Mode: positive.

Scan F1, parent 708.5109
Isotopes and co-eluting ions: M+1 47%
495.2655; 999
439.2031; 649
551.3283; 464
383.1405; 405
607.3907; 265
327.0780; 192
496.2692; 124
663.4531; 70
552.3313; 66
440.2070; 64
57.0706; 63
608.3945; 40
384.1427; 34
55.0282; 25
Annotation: Unknown. RT 1.6 min. CE 35.

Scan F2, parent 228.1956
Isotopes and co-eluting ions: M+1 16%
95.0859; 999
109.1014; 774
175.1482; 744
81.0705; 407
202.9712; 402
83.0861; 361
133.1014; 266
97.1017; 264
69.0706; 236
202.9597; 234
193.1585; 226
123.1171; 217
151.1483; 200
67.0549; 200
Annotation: Composition C13H26NO2+; not identified further. RT 1.5 min. CE 35.

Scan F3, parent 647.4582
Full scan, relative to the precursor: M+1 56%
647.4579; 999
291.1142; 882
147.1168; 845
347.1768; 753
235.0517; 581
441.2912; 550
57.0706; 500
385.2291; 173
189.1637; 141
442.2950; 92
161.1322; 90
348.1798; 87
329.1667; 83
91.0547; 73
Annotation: Fragment formulas: 291.1142 C16H20O3P+, 147.1168 C11H15+. Ion C42H64O3P+, likely [M+H]+ of C42H63O3P; structure open. Class: Benzene and substituted derivatives. RT 1.6 min. CE 35.
Candidates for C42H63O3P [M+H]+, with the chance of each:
Irgafos 168, CC(C)(C)c1ccc(OP(Oc2ccc(C(C)(C)C)cc2C(C)(C)C)Oc2ccc(C(C)(C)C)cc2C(C)(C)C)c(C(C)(C)C)c1 30%
tris(3,5-ditert-butylphenyl) phosphite, CC(C)(C)c1cc(OP(Oc2cc(C(C)(C)C)cc(C(C)(C)C)c2)Oc2cc(C(C)(C)C)cc(C(C)(C)C)c2)cc(C(C)(C)C)c1 7%
something else 63%

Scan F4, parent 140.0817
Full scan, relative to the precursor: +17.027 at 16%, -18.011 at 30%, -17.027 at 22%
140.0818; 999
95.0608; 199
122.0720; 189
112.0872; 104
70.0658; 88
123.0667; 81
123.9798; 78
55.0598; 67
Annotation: Ion C6H10N3O+, likely [M+H]+ of C6H9N3O; structure open. RT 1.4 min. CE 35.
Candidates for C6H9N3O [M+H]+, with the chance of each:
N-[2-(1H-imidazol-5-yl)ethyl]formamide, O=CNCCc1cnc[nH]1 42%
4-Amino-5-hydroxymethyl-2-methylpyrimidine, Cc1ncc(CO)c(=N)[nH]1 15%
something else 43%

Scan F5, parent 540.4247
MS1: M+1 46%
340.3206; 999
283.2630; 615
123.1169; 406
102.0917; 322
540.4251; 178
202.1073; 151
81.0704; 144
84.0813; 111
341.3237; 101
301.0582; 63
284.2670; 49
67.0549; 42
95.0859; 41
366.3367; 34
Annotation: Ion C31H58NO6+, likely [M+H]+ of C31H57NO6; structure open. Class: Fatty Acyls. RT 1.7 min. CE 35.
Candidates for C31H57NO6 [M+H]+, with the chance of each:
CCCCCCCCCCCCCCCC(=O)OCCN1C(C)(C)CC(OC(=O)CCC(=O)O)CC1(C)C (in silico) 23%
something else 77%

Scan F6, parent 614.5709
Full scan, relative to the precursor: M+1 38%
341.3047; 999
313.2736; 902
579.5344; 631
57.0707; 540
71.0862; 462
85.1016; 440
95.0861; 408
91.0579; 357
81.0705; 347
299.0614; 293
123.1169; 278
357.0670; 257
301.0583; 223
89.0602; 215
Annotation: Level 3: DG 16:0_18:0 | C37H72O5 | [M+NH4]+. Branching and the place of the chain on the backbone are not determined. RT 1.6 min. CE 35.

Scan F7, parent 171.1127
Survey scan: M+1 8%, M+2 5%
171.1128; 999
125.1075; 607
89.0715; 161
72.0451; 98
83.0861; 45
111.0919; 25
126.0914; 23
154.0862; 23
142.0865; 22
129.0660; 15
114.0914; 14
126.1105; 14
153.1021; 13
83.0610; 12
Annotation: Composition C8H15N2O2+; not identified further. RT 1.5 min. CE 35.

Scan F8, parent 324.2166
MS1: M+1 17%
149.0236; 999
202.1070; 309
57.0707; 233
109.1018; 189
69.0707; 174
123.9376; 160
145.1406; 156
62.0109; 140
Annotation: Fragments: 202.1070 C9H16NO4+, 149.0236 C8H5O3+. Composition C18H30NO4+; not identified further. Class: Benzene and substituted derivatives. RT 1.5 min. CE 35.

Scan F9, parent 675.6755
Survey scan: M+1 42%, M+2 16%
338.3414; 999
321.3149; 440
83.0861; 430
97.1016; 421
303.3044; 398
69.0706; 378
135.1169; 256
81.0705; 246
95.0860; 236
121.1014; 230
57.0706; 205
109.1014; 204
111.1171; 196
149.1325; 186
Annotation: Main product ions: 338.3414 C22H44NO+, 321.3149 C22H41O+, 83.0861 C6H11+. Composition C44H87N2O2+; not identified further. Class: Fatty Acyls. RT 1.5 min. CE 35.

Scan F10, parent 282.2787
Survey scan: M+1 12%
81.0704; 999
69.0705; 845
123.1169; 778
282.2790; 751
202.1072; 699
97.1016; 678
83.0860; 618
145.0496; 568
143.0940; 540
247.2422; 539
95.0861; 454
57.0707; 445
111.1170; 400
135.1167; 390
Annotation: Peaks explained: 123.1169 C9H15+, 97.1016 C7H13+, 81.0704 C6H9+, 69.0705 C5H9+. Composition C18H36NO+; not identified further. RT 1.7 min. CE 35.

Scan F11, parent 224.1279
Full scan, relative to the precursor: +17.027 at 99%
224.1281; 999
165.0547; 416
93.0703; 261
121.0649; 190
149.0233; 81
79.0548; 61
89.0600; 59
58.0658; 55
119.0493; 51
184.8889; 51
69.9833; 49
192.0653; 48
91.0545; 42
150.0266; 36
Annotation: Composition C12H18NO3+; not identified further. RT 1.5 min. CE 35.
Candidates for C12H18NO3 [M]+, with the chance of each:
tyrosine betaine, C[N+](C)(C)C(Cc1ccc(O)cc1)C(=O)O 10%
C[N+](C)(C)CC(OC(=O)O)c1ccccc1 (in silico) 5%
something else 85%

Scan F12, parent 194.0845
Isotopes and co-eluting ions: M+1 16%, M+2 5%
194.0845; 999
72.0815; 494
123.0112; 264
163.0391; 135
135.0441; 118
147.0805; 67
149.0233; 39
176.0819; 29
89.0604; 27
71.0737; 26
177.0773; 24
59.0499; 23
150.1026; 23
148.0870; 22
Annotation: Composition C7H16NO3S+; not identified further. This ion alone may not settle the call. RT 1.5 min. CE 35.

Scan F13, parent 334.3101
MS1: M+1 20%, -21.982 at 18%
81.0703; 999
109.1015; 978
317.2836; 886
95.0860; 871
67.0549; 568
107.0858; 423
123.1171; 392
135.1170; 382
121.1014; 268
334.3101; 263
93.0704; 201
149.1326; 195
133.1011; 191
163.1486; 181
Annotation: Composition C22H40NO+; not identified further. RT 1.5 min. CE 35.

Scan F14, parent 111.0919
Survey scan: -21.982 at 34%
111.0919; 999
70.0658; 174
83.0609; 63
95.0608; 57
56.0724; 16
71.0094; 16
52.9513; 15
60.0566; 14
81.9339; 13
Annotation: Composition C6H11N2+; not identified further. RT 1.4 min. CE 35.

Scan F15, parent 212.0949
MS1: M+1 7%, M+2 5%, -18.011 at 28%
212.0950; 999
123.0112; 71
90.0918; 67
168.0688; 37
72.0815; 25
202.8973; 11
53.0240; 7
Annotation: Composition C7H18NO4S+; not identified further. Class: Organic sulfonic acids and derivatives. RT 1.6 min. CE 35.

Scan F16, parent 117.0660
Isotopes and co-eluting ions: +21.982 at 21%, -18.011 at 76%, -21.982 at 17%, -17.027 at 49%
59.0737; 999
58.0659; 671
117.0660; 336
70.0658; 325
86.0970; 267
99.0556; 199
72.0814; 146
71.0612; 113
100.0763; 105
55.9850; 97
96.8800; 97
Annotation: Fragments: 99.0556 C4H7N2O+, 71.0612 C3H7N2+, 58.0659 C3H8N+. Ion C4H9N2O2+, likely [M+H]+ of C4H8N2O2; structure open. RT 1.5 min. CE 35.

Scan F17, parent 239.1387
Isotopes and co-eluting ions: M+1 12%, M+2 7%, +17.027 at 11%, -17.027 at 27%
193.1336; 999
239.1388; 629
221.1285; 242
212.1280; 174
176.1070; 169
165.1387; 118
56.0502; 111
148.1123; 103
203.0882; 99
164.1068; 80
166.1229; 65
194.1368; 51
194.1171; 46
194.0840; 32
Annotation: Composition C12H19N2O3+; not identified further. Class: Carboxylic acids and derivatives. RT 1.5 min. CE 35.

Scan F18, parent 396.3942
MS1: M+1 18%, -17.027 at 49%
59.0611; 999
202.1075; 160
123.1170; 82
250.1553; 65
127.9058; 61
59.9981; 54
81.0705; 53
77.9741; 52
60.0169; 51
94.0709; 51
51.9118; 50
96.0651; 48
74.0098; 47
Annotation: Composition C24H50N3O+; not identified further. This ion alone may not settle the call. RT 1.5 min. CE 35.

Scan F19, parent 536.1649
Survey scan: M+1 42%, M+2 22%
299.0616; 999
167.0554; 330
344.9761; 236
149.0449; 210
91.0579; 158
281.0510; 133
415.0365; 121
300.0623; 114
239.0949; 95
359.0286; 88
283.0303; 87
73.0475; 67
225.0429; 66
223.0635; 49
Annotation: No annotation. RT 1.5 min. CE 35.

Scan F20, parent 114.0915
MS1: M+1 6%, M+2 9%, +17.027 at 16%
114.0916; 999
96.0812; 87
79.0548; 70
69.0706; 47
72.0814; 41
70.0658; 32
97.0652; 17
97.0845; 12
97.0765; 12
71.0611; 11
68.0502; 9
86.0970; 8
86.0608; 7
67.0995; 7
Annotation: Peaks explained: 96.0812 C6H10N+, 79.0548 C6H7+. Composition C6H12NO+; not identified further. RT 1.5 min. CE 35.

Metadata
Organism or sample type: Bacteroides fragilis
Acquired on: Thermo Q-Exactive HF
Study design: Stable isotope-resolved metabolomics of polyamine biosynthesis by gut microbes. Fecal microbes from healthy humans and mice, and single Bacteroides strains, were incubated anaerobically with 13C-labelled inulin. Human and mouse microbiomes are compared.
Time: 24 h
Strain: ATCC 25285
Material: microbial cells
Method: HILIC-HRMS
Treatment: 13C-labelled inulin tracer
Data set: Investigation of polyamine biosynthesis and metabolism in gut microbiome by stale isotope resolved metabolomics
